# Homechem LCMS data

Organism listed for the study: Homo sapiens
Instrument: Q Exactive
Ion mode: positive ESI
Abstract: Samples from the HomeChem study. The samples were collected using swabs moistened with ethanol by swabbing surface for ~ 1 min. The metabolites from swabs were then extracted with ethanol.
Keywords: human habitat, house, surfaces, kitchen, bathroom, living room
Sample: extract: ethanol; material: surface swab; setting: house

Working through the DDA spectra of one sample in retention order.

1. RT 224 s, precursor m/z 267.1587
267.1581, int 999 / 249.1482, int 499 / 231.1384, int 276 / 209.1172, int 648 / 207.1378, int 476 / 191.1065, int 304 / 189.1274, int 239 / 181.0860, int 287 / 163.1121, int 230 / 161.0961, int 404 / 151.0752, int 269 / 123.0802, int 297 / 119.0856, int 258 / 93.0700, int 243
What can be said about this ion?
Ion formula C15H23O4+; adduct and structure open.
Peaks: 267.1581 = precursor | 249.1482 = C15H21O3+ (loss of H2O) | 231.1384 = C15H19O2+ (loss of 2 H2O) | 209.1172 = C12H17O3+ (loss of C3H6O) | 207.1378 = C13H19O2+ (loss of C2H4O2) | 191.1065 = C12H15O2+ (loss of C3H8O2) | 189.1274 = C13H17O+ (loss of C2H6O3) | 181.0860 = C10H13O3+ (loss of C5H10O) | 163.1121 = C11H15O+ | 161.0961 = C11H13O+ | 151.0752 = C9H11O2+ | 123.0802 = C8H11O+ | 119.0856 = C9H11+ | 93.0700 = C7H9+

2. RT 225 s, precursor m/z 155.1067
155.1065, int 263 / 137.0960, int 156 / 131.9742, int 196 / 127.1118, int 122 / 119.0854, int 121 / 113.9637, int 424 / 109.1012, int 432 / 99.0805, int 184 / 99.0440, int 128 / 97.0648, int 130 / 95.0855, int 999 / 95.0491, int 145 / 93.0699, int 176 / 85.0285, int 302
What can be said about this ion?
C9H15O2+; most likely C9H14O2 as [M+H]+. No structure assigned.
Peaks: 155.1065 = precursor | 137.0960 = C9H13O+ (loss of H2O) | 127.1118 = C8H15O+ (loss of CO) | 119.0854 = C9H11+ (loss of 2 H2O) | 109.1012 = C8H13+ (loss of CH2O2) | 99.0805 = C6H11O+ (loss of C3H4O) | 99.0440 = C5H7O2+ (loss of C4H8) | 97.0648 = C6H9O+ (loss of C3H6O) | 95.0855 = C7H11+ (loss of C2H4O2) | 95.0491 = C6H7O+ (loss of C3H8O) | 93.0699 = C7H9+ (loss of C2H6O2) | 85.0285 = C4H5O2+ (loss of C5H10)
Structure candidates for C9H14O2 [M+H]+, most likely first: 5-pent-1-enyloxolan-2-one, CCCC=CC1CCC(=O)O1 (0.14) | 5-(3-methylbut-1-enyl)oxolan-2-one, CC(C)C=CC1CCC(=O)O1 (0.04) | other (0.82)

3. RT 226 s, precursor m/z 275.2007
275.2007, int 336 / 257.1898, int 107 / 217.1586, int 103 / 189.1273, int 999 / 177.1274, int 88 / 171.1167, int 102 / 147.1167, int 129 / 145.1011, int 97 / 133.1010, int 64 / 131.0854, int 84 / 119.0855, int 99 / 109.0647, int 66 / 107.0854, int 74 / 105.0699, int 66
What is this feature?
Ion formula C18H27O2+; adduct and structure open.
Peaks: 275.2007 = precursor | 257.1898 = C18H25O+ (loss of H2O) | 217.1586 = C15H21O+ (loss of C3H6O) | 189.1273 = C13H17O+ (loss of C5H10O) | 177.1274 = C12H17O+ (loss of C6H10O) | 171.1167 = C13H15+ | 147.1167 = C11H15+ | 145.1011 = C11H13+ | 133.1010 = C10H13+ | 131.0854 = C10H11+ | 119.0855 = C9H11+ | 109.0647 = C7H9O+ | 107.0854 = C8H11+ | 105.0699 = C8H9+

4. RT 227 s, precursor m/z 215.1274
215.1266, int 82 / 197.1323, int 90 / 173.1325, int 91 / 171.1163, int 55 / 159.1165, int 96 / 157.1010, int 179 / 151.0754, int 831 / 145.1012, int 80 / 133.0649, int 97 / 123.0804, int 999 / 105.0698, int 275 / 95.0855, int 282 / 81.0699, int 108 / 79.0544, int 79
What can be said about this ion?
Ion formula C11H19O4+; adduct and structure open. May be an in-source fragment.
Peaks: 215.1266 = precursor | 151.0754 = C9H11O2+ (loss of C2H8O2) | 133.0649 = C9H9O+ (loss of C2H10O3) | 123.0804 = C8H11O+ (loss of C3H8O3) | 105.0698 = C8H9+ | 95.0855 = C7H11+ | 81.0699 = C6H9+ | 79.0544 = C6H7+

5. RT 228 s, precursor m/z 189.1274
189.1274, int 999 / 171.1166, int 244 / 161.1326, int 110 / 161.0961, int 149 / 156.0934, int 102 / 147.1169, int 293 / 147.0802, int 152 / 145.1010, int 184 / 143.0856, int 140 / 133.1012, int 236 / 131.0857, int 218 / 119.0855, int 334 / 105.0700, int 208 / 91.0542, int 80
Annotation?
Ion formula C13H17O+; adduct and structure open. May be an in-source fragment of 3.
Peaks: 189.1274 = precursor | 171.1166 = C13H15+ (loss of H2O) | 161.1326 = C12H17+ (loss of CO) | 161.0961 = C11H13O+ (loss of C2H4) | 156.0934 = C12H12+• | 147.1169 = C11H15+ (loss of C2H2O) | 147.0802 = C10H11O+ (loss of C3H6) | 145.1010 = C11H13+ (loss of C2H4O) | 143.0856 = C11H11+ (loss of C2H6O) | 133.1012 = C10H13+ (loss of C3H4O) | 131.0857 = C10H11+ (loss of C3H6O) | 119.0855 = C9H11+ (loss of C4H6O) | 105.0700 = C8H9+ (loss of C5H8O) | 91.0542 = C7H7+ (loss of C6H10O)

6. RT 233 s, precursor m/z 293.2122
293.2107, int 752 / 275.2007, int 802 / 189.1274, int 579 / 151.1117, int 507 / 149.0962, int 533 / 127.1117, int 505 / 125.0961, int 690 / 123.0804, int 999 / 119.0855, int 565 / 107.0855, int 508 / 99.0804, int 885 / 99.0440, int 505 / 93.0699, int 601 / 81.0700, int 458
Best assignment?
Ion formula C18H29O3+; adduct and structure open.
Peaks: 293.2107 = precursor | 275.2007 = C18H27O2+ (loss of H2O) | 189.1274 = C13H17O+ | 151.1117 = C10H15O+ | 149.0962 = C10H13O+ | 127.1117 = C8H15O+ | 125.0961 = C8H13O+ | 123.0804 = C8H11O+ | 119.0855 = C9H11+ | 107.0855 = C8H11+ | 99.0804 = C6H11O+ | 99.0440 = C5H7O2+ | 93.0699 = C7H9+ | 81.0700 = C6H9+

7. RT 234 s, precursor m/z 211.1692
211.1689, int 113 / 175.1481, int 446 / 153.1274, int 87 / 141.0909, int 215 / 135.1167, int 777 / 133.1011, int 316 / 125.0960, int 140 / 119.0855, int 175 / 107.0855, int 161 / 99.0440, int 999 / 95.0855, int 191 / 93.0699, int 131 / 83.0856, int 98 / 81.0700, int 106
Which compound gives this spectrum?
C13H23O2+; most likely C13H22O2 as [M+H]+. No structure assigned.
Peaks: 211.1689 = precursor | 175.1481 = C13H19+ (loss of 2 H2O) | 153.1274 = C10H17O+ (loss of C3H6O) | 141.0909 = C8H13O2+ (loss of C5H10) | 135.1167 = C10H15+ (loss of C3H8O2) | 133.1011 = C10H13+ (loss of C3H10O2) | 125.0960 = C8H13O+ (loss of C5H10O) | 107.0855 = C8H11+ | 99.0440 = C5H7O2+ | 95.0855 = C7H11+ | 93.0699 = C7H9+ | 83.0856 = C6H11+ | 81.0700 = C6H9+

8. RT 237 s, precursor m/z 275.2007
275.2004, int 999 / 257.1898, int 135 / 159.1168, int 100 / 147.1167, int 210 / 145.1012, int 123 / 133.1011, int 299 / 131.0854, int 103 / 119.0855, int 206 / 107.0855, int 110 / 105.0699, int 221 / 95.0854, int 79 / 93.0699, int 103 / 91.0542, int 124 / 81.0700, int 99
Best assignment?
Ion formula C18H27O2+; adduct and structure open. Likely class: Fatty Acyls.
Peaks: 275.2004 = precursor | 257.1898 = C18H25O+ (loss of H2O) | 159.1168 = C12H15+ | 147.1167 = C11H15+ | 145.1012 = C11H13+ | 133.1011 = C10H13+ | 131.0854 = C10H11+ | 119.0855 = C9H11+ | 107.0855 = C8H11+ | 105.0699 = C8H9+ | 95.0854 = C7H11+ | 93.0699 = C7H9+ | 91.0542 = C7H7+ | 81.0700 = C6H9+

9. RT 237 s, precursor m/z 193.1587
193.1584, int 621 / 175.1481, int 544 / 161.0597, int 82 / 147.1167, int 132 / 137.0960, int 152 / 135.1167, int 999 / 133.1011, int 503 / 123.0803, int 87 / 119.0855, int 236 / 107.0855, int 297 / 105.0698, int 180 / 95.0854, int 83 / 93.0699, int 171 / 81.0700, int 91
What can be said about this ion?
C13H21O+; most likely C13H20O as [M+H]+. No structure assigned.
Peaks: 193.1584 = precursor | 175.1481 = C13H19+ (loss of H2O) | 147.1167 = C11H15+ (loss of C2H6O) | 137.0960 = C9H13O+ (loss of C4H8) | 135.1167 = C10H15+ (loss of C3H6O) | 133.1011 = C10H13+ (loss of C3H8O) | 123.0803 = C8H11O+ (loss of C5H10) | 119.0855 = C9H11+ (loss of C4H10O) | 107.0855 = C8H11+ (loss of C5H10O) | 105.0698 = C8H9+ (loss of C5H12O) | 95.0854 = C7H11+ (loss of C6H10O) | 93.0699 = C7H9+ | 81.0700 = C6H9+
Structure candidates for C13H20O [M+H]+, most likely first: Ionone, CC(=O)C=CC1C(C)=CCCC1(C)C (0.10) | 1-(3-methyl-6-prop-1-en-2-ylcyclohex-2-en-1-yl)propan-2-one, C=C(C)C1CCC(C)=CC1CC(C)=O (0.05) | pseudoionone, CC(=O)C=CC=C(C)CCC=C(C)C (0.04) | other (0.81)

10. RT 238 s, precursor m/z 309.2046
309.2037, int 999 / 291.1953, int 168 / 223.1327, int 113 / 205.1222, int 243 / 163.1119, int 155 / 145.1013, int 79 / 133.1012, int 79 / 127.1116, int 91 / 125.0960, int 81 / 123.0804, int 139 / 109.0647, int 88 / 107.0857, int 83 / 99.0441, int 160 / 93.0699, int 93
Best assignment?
No annotation.

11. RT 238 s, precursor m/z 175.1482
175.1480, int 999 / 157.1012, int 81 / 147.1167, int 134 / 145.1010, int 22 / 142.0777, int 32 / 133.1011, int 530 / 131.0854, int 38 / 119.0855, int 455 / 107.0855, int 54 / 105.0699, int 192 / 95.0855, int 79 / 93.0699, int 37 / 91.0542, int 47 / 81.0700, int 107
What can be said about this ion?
Ion formula C13H19+; adduct and structure open.
Peaks: 175.1480 = precursor | 147.1167 = C11H15+ (loss of C2H4) | 145.1010 = C11H13+ (loss of C2H6) | 133.1011 = C10H13+ (loss of C3H6) | 131.0854 = C10H11+ (loss of C3H8) | 119.0855 = C9H11+ (loss of C4H8) | 107.0855 = C8H11+ (loss of C5H8) | 105.0699 = C8H9+ (loss of C5H10) | 95.0855 = C7H11+ (loss of C6H8) | 93.0699 = C7H9+ (loss of C6H10) | 91.0542 = C7H7+ (loss of C6H12) | 81.0700 = C6H9+ (loss of C7H10)
Structure candidates for C13H20O [M+H-H2O]+, most likely first: 2,5,5-trimethyl-1,3,6,7-tetrahydronaphthalen-2-ol, CC1(O)CC=C2C(=CCCC2(C)C)C1 (0.12) | CC1=CC2=CC(O)CC(C)(C)C2CC1 (in silico) (0.03) | other (0.85)

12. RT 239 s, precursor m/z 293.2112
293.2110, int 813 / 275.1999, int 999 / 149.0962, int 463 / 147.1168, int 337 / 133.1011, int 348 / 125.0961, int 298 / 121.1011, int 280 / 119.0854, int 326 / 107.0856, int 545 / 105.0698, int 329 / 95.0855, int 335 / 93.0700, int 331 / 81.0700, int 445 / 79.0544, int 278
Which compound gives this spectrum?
Ion formula C18H29O3+; adduct and structure open. Likely class: Fatty Acyls.
Peaks: 293.2110 = precursor | 275.1999 = C18H27O2+ (loss of H2O) | 149.0962 = C10H13O+ | 147.1168 = C11H15+ | 133.1011 = C10H13+ | 125.0961 = C8H13O+ | 121.1011 = C9H13+ | 119.0854 = C9H11+ | 107.0856 = C8H11+ | 105.0698 = C8H9+ | 95.0855 = C7H11+ | 93.0700 = C7H9+ | 81.0700 = C6H9+ | 79.0544 = C6H7+

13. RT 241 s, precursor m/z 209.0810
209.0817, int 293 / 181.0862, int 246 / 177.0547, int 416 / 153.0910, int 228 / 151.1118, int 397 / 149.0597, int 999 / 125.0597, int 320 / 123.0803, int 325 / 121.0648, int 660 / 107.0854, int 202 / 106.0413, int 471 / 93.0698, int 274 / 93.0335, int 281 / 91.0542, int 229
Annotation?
Ion formula C11H13O4+; adduct and structure open.
Peaks: 209.0817 = precursor | 181.0862 = C10H13O3+ (loss of CO) | 177.0547 = C10H9O3+ (loss of CH4O) | 153.0910 = C9H13O2+ (loss of C2O2) | 149.0597 = C9H9O2+ (loss of C2H4O2) | 125.0597 = C7H9O2+ (loss of C4H4O2) | 123.0803 = C8H11O+ (loss of C3H2O3) | 121.0648 = C8H9O+ (loss of C3H4O3) | 107.0854 = C8H11+ | 106.0413 = C7H6O+• | 93.0698 = C7H9+ | 93.0335 = C6H5O+ | 91.0542 = C7H7+

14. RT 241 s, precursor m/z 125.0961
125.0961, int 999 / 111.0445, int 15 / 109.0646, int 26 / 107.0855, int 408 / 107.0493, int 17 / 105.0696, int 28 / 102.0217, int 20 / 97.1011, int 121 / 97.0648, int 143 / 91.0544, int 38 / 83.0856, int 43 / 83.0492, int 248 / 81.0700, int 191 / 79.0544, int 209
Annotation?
Ion formula C8H13O+; adduct and structure open. Likely class: Organooxygen compounds.
Peaks: 125.0961 = precursor | 109.0646 = C7H9O+ (loss of CH4) | 107.0855 = C8H11+ (loss of H2O) | 97.1011 = C7H13+ (loss of CO) | 97.0648 = C6H9O+ (loss of C2H4) | 91.0544 = C7H7+ (loss of CH6O) | 83.0856 = C6H11+ (loss of C2H2O) | 83.0492 = C5H7O+ (loss of C3H6) | 81.0700 = C6H9+ (loss of C2H4O) | 79.0544 = C6H7+ (loss of C2H6O)

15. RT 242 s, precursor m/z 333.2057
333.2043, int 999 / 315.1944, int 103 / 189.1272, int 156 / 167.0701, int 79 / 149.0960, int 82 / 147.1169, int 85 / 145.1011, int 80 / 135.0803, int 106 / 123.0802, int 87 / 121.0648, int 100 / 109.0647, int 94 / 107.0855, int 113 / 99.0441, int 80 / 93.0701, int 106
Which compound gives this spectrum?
Ion formula C20H29O4+; adduct and structure open.
Peaks: 333.2043 = precursor | 315.1944 = C20H27O3+ (loss of H2O) | 189.1272 = C13H17O+ | 167.0701 = C9H11O3+ | 149.0960 = C10H13O+ | 147.1169 = C11H15+ | 145.1011 = C11H13+ | 135.0803 = C9H11O+ | 123.0802 = C8H11O+ | 121.0648 = C8H9O+ | 109.0647 = C7H9O+ | 107.0855 = C8H11+ | 99.0441 = C5H7O2+ | 93.0701 = C7H9+

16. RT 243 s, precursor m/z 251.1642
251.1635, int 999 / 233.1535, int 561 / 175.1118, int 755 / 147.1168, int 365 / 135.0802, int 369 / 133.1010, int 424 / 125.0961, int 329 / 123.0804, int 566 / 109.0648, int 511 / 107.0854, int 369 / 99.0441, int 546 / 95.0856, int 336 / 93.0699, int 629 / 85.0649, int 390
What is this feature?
Ion formula C15H23O3+; adduct and structure open.
Peaks: 251.1635 = precursor | 233.1535 = C15H21O2+ (loss of H2O) | 175.1118 = C12H15O+ (loss of C3H8O2) | 147.1168 = C11H15+ | 135.0802 = C9H11O+ | 133.1010 = C10H13+ | 125.0961 = C8H13O+ | 123.0804 = C8H11O+ | 109.0648 = C7H9O+ | 107.0854 = C8H11+ | 99.0441 = C5H7O2+ | 95.0856 = C7H11+ | 93.0699 = C7H9+ | 85.0649 = C5H9O+

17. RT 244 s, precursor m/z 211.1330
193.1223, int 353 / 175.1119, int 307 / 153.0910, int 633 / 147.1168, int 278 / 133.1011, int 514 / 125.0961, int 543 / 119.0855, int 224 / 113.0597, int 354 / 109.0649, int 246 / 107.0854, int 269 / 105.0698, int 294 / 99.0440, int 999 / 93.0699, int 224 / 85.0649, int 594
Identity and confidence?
Ion formula C12H19O3+; adduct and structure open.
Peaks: 193.1223 = C12H17O2+ (loss of H2O) | 175.1119 = C12H15O+ (loss of 2 H2O) | 153.0910 = C9H13O2+ (loss of C3H6O) | 147.1168 = C11H15+ (loss of CH2O2 + H2O) | 133.1011 = C10H13+ (loss of C2H6O3) | 125.0961 = C8H13O+ (loss of C4H6O2) | 119.0855 = C9H11+ (loss of C3H8O3) | 113.0597 = C6H9O2+ (loss of C6H10O) | 109.0649 = C7H9O+ | 107.0854 = C8H11+ | 105.0698 = C8H9+ | 99.0440 = C5H7O2+ | 93.0699 = C7H9+ | 85.0649 = C5H9O+

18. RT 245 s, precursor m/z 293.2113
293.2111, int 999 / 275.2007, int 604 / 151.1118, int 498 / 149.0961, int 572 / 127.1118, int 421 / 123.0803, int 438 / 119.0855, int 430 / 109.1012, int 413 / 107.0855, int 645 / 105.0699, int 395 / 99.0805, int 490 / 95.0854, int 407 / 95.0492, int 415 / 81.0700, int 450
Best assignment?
Ion formula C18H29O3+; adduct and structure open. Likely class: Fatty Acyls.
Peaks: 293.2111 = precursor | 275.2007 = C18H27O2+ (loss of H2O) | 151.1118 = C10H15O+ | 149.0961 = C10H13O+ | 127.1118 = C8H15O+ | 123.0803 = C8H11O+ | 119.0855 = C9H11+ | 109.1012 = C8H13+ | 107.0855 = C8H11+ | 105.0699 = C8H9+ | 99.0805 = C6H11O+ | 95.0854 = C7H11+ | 95.0492 = C6H7O+ | 81.0700 = C6H9+

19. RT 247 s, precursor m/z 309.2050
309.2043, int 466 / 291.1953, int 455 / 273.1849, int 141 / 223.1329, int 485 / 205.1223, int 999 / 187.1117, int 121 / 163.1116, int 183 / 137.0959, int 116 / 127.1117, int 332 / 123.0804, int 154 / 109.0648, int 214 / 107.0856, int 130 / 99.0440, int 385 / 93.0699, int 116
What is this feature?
Ion formula C18H29O4+; adduct and structure open.
Peaks: 309.2043 = precursor | 291.1953 = C18H27O3+ (loss of H2O) | 273.1849 = C18H25O2+ (loss of 2 H2O) | 223.1329 = C13H19O3+ (loss of C5H10O) | 205.1223 = C13H17O2+ | 163.1116 = C11H15O+ | 137.0959 = C9H13O+ | 127.1117 = C8H15O+ | 123.0804 = C8H11O+ | 109.0648 = C7H9O+ | 107.0856 = C8H11+ | 99.0440 = C5H7O2+ | 93.0699 = C7H9+

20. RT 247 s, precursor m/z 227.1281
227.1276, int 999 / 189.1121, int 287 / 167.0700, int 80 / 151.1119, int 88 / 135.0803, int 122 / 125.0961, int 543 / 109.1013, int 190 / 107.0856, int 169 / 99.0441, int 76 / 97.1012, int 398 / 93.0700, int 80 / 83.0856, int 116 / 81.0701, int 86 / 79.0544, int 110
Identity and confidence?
Ion formula C12H19O4+; adduct and structure open.
Peaks: 227.1276 = precursor | 189.1121 = C9H17O4+ (loss of C3H2) | 167.0700 = C9H11O3+ (loss of C3H8O) | 151.1119 = C10H15O+ (loss of C2H4O3) | 135.0803 = C9H11O+ (loss of C3H8O3) | 125.0961 = C8H13O+ | 109.1013 = C8H13+ | 107.0856 = C8H11+ | 99.0441 = C5H7O2+ | 97.1012 = C7H13+ | 93.0700 = C7H9+ | 83.0856 = C6H11+ | 81.0701 = C6H9+ | 79.0544 = C6H7+
